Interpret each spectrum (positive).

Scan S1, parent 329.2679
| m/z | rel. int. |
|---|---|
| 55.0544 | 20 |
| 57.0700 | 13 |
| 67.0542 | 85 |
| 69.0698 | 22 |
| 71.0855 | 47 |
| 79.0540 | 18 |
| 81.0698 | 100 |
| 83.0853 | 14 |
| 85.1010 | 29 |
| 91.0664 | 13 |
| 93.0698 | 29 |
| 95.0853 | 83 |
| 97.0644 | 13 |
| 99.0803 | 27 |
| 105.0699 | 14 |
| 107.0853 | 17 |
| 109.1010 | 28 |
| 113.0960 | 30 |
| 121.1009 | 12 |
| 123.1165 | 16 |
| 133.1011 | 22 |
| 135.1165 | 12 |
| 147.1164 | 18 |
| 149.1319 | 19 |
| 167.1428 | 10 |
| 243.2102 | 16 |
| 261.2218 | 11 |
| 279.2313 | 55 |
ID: Ion C19H37O4+, likely [M+H]+ of C19H36O4; structure open. Eluted at 7.5 min.
Peak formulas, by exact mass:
  279.2313 C18H31O2+ (loss of CH6O2)
  261.2218 C18H29O+ (loss of CH8O3)
  243.2102 C18H27+ (loss of CH10O4)
  167.1428 C11H19O+ (loss of C8H18O3)
  149.1319 C11H17+ (loss of C8H20O4)
  147.1164 C11H15+ (loss of C8H22O4)
  135.1165 C10H15+ (loss of C9H22O4)
  133.1011 C10H13+ (loss of C9H24O4)
  123.1165 C9H15+
  121.1009 C9H13+
  113.0960 C7H13O+
  109.1010 C8H13+
  107.0853 C8H11+
  105.0699 C8H9+
  99.0803 C6H11O+
  97.0644 C6H9O+
  95.0853 C7H11+
  93.0698 C7H9+
  85.1010 C6H13+
  83.0853 C6H11+
  81.0698 C6H9+
  79.0540 C6H7+
  71.0855 C5H11+
  69.0698 C5H9+
  67.0542 C5H7+
  57.0700 C4H9+
  55.0544 C4H7+

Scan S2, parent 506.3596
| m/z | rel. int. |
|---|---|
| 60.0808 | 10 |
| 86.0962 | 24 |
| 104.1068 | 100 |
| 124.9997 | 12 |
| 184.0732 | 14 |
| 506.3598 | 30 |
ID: Ion C26H53NO6P+, likely [M+H]+ of C26H52NO6P; structure open. Eluted at 7.5 min.
Peak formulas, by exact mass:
  506.3598 C26H53NO6P+ (precursor)
  184.0732 C5H15NO4P+
  124.9997 C2H6O4P+
  104.1068 C5H14NO+
  86.0962 C5H12N+
  60.0808 C3H10N+

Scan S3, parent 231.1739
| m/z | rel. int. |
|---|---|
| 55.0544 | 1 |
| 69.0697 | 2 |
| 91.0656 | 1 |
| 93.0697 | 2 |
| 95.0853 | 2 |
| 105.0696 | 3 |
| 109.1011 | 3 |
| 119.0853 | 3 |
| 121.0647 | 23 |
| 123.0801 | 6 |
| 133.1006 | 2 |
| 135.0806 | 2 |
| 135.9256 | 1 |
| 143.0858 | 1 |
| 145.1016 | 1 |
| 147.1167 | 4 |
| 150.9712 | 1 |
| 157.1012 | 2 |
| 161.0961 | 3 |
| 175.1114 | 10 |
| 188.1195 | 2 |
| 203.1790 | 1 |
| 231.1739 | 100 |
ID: Ion formula C16H23O+; adduct and structure open. Possibly formed in the source. Eluted at 7.5 min.
Peak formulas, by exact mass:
  231.1739 C16H23O+ (precursor)
  203.1790 C15H23+ (loss of CO)
  175.1114 C12H15O+ (loss of C4H8)
  161.0961 C11H13O+ (loss of C5H10)
  157.1012 C12H13+ (loss of C4H10O)
  147.1167 C11H15+ (loss of C5H8O)
  145.1016 C11H13+ (loss of C5H10O)
  143.0858 C11H11+ (loss of C5H12O)
  135.0806 C9H11O+ (loss of C7H12)
  133.1006 C10H13+ (loss of C6H10O)
  123.0801 C8H11O+ (loss of C8H12)
  121.0647 C8H9O+ (loss of C8H14)
  119.0853 C9H11+ (loss of C7H12O)
  109.1011 C8H13+ (loss of C8H10O)
  105.0696 C8H9+ (loss of C8H14O)
  95.0853 C7H11+ (loss of C9H12O)
  93.0697 C7H9+ (loss of C9H14O)
  69.0697 C5H9+ (loss of C11H14O)
  55.0544 C4H7+ (loss of C12H16O)

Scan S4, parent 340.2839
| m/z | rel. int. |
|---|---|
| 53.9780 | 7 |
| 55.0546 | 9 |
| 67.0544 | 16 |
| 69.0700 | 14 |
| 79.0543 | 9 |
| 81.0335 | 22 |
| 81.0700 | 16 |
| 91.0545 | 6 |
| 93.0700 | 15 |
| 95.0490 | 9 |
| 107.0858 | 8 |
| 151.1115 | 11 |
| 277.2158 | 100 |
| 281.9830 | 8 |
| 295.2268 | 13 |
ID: Ion C20H38NO3+, likely [M+NH4]+ of C20H34O3; structure open. Eluted at 7.5 min.
Peak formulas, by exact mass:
  295.2268 C18H31O3+ (loss of C2H7N)
  277.2158 C18H29O2+ (loss of C2H9NO)
  151.1115 C10H15O+ (loss of C10H23NO2)
  107.0858 C8H11+
  95.0490 C6H7O+
  93.0700 C7H9+
  91.0545 C7H7+
  81.0700 C6H9+
  81.0335 C5H5O+
  79.0543 C6H7+
  69.0700 C5H9+
  67.0544 C5H7+
  55.0546 C4H7+

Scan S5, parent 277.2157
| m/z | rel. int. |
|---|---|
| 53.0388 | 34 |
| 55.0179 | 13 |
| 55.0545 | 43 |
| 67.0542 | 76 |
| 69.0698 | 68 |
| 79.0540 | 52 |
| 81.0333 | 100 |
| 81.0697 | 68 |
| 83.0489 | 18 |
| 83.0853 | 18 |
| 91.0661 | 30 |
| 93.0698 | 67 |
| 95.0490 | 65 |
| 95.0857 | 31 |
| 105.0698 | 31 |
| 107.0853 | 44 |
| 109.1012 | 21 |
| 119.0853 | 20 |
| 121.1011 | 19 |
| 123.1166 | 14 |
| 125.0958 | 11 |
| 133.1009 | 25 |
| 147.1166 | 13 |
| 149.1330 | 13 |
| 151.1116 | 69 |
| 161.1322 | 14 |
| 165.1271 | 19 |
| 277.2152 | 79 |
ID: Ion formula C18H29O2+; adduct and structure open. Eluted at 7.5 min.
Peak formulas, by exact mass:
  277.2152 C18H29O2+ (precursor)
  165.1271 C11H17O+ (loss of C7H12O)
  161.1322 C12H17+ (loss of C6H12O2)
  151.1116 C10H15O+ (loss of C8H14O)
  149.1330 C11H17+ (loss of C7H12O2)
  147.1166 C11H15+ (loss of C7H14O2)
  133.1009 C10H13+ (loss of C8H16O2)
  125.0958 C8H13O+ (loss of C10H16O)
  123.1166 C9H15+ (loss of C9H14O2)
  121.1011 C9H13+ (loss of C9H16O2)
  119.0853 C9H11+ (loss of C9H18O2)
  109.1012 C8H13+ (loss of C10H16O2)
  107.0853 C8H11+ (loss of C10H18O2)
  105.0698 C8H9+ (loss of C10H20O2)
  95.0857 C7H11+ (loss of C11H18O2)
  95.0490 C6H7O+ (loss of C12H22O)
  93.0698 C7H9+ (loss of C11H20O2)
  83.0853 C6H11+ (loss of C12H18O2)
  83.0489 C5H7O+ (loss of C13H22O)
  81.0697 C6H9+ (loss of C12H20O2)
  81.0333 C5H5O+ (loss of C13H24O)
  79.0540 C6H7+ (loss of C12H22O2)
  69.0698 C5H9+
  67.0542 C5H7+
  55.0545 C4H7+
  55.0179 C3H3O+
  53.0388 C4H5+

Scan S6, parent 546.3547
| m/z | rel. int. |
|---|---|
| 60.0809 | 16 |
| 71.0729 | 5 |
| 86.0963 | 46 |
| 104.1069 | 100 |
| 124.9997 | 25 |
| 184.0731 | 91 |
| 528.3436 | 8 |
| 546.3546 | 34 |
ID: [M+H]+ of LPC 20:3, C28H52NO7P (rule-based lipid annotation). Eluted at 7.6 min.
Peak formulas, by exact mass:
  546.3546 C28H53NO7P+ (precursor)
  528.3436 C28H51NO6P+ (loss of H2O)
  184.0731 C5H15NO4P+
  124.9997 C2H6O4P+
  104.1069 C5H14NO+
  86.0963 C5H12N+
  60.0809 C3H10N+

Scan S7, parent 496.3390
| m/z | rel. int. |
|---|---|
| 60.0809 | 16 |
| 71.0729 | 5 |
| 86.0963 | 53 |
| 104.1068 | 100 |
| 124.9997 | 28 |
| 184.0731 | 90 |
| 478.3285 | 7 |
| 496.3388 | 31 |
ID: lysophosphatidylcholine; LPC 16:0; C24H50NO7P; [M+H]+. Eluted at 7.6 min.
Peak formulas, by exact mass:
  496.3388 C24H51NO7P+ (precursor)
  478.3285 C24H49NO6P+ (loss of H2O)
  184.0731 C5H15NO4P+
  124.9997 C2H6O4P+
  104.1068 C5H14NO+
  86.0963 C5H12N+
  60.0809 C3H10N+

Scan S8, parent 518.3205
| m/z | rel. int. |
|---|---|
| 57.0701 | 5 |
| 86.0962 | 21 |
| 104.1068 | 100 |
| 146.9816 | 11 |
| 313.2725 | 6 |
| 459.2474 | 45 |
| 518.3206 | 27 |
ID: LPC 16:0, C24H50NO7P, [M+Na]+ (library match). Eluted at 7.6 min.
Peak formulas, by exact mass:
  518.3206 C24H50NNaO7P+ (precursor)
  459.2474 C21H41NaO7P+ (loss of C3H9N)
  313.2725 C19H37O3+
  146.9816 C2H5NaO4P+
  104.1068 C5H14NO+
  86.0962 C5H12N+
  57.0701 C4H9+

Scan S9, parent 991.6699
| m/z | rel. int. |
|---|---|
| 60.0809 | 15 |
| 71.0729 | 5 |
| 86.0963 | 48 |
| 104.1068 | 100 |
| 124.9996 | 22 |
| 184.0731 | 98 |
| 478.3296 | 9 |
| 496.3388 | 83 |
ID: Ion formula C48H101N2O14P2+; adduct and structure open. Eluted at 7.6 min.
Peak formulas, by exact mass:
  496.3388 C24H51NO7P+
  184.0731 C5H15NO4P+
  124.9996 C2H6O4P+
  104.1068 C5H14NO+
  86.0963 C5H12N+
  60.0809 C3H10N+

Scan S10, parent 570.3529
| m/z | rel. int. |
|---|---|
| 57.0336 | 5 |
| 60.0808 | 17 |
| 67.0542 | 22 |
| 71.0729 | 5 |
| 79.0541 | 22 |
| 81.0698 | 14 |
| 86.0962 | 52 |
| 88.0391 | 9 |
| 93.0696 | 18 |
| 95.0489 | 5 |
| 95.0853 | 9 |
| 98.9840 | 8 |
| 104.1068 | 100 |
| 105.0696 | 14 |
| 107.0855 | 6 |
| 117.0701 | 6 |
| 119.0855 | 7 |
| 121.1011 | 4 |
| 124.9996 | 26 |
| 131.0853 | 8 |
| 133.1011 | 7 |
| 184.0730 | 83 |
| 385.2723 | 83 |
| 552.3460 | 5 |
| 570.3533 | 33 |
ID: lysophosphatidylcholine; LPC 22:5; C30H52NO7P; [M+H]+. Eluted at 7.6 min.
Peak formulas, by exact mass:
  570.3533 C30H53NO7P+ (precursor)
  552.3460 C30H51NO6P+ (loss of H2O)
  184.0730 C5H15NO4P+
  133.1011 C10H13+
  131.0853 C10H11+
  124.9996 C2H6O4P+
  121.1011 C9H13+
  119.0855 C9H11+
  117.0701 C9H9+
  107.0855 C8H11+
  105.0696 C8H9+
  104.1068 C5H14NO+
  98.9840 H4O4P+
  95.0853 C7H11+
  95.0489 C6H7O+
  93.0696 C7H9+
  88.0391 C3H6NO2+
  86.0962 C5H12N+
  81.0698 C6H9+
  79.0541 C6H7+
  67.0542 C5H7+
  60.0808 C3H10N+
  57.0336 C3H5O+

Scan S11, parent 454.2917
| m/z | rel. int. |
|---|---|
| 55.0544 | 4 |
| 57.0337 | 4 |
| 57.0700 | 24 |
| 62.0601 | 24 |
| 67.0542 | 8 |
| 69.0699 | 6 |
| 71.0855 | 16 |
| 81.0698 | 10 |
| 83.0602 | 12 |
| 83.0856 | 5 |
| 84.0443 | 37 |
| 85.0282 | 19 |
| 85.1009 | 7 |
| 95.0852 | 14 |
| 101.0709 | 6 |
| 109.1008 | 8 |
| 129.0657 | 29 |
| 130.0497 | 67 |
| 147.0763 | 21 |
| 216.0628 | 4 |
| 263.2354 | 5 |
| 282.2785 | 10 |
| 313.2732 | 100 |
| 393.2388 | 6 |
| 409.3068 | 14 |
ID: Fragments are those of a lysophosphatidylethanolamine. Mass fits LPE 16:0, C21H44NO7P, as [M+H]+. Branching and the place of the chain on the backbone are not determined. Eluted at 7.6 min.
Peak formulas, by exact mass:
  393.2388 C19H38O6P+ (loss of C2H7NO)
  313.2732 C19H37O3+ (loss of C2H8NO4P)
  282.2785 C18H36NO+ (loss of C3H9O6P)
  216.0628 C5H15NO6P+
  130.0497 C5H8NO3+
  109.1008 C8H13+
  95.0852 C7H11+
  85.1009 C6H13+
  85.0282 C4H5O2+
  84.0443 C4H6NO+
  83.0856 C6H11+
  81.0698 C6H9+
  71.0855 C5H11+
  69.0699 C5H9+
  67.0542 C5H7+
  62.0601 C2H8NO+
  57.0700 C4H9+
  57.0337 C3H5O+
  55.0544 C4H7+

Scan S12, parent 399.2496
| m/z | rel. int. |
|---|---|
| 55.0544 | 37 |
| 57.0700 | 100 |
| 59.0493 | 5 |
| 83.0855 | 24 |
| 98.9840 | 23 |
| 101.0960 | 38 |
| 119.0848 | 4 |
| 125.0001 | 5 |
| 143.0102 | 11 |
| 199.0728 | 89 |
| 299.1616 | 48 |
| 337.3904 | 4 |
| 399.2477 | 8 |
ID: Tri(butoxyethyl)phosphate, CCCCOCCOP(=O)(OCCOCCCC)OCCOCCCC; C18H39O7P, [M+H]+. No standard was run. Eluted at 7.6 min.
Ranked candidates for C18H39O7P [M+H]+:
  Tri(butoxyethyl)phosphate, CCCCOCCOP(=O)(OCCOCCCC)OCCOCCCC (0.97)
  none of these (0.03)
Peak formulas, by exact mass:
  399.2477 C18H40O7P+ (precursor)
  299.1616 C12H28O6P+ (loss of C6H12O)
  199.0728 C6H16O5P+
  143.0102 C2H8O5P+
  125.0001 C2H6O4P+
  119.0848 C9H11+
  101.0960 C6H13O+
  98.9840 H4O4P+
  83.0855 C6H11+
  59.0493 C3H7O+
  57.0700 C4H9+
  55.0544 C4H7+

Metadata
Species: Mus musculus
Mass spectrometer: Q Exactive
Study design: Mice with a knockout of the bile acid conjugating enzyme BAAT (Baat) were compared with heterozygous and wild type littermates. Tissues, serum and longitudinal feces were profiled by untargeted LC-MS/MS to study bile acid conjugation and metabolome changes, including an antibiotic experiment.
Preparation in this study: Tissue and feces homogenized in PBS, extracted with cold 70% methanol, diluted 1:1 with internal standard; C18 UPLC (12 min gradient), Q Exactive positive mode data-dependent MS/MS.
Extract: 70% methanol
Material: ileum
Genotype: wild type
Study: BAAT knockout mouse metabolome
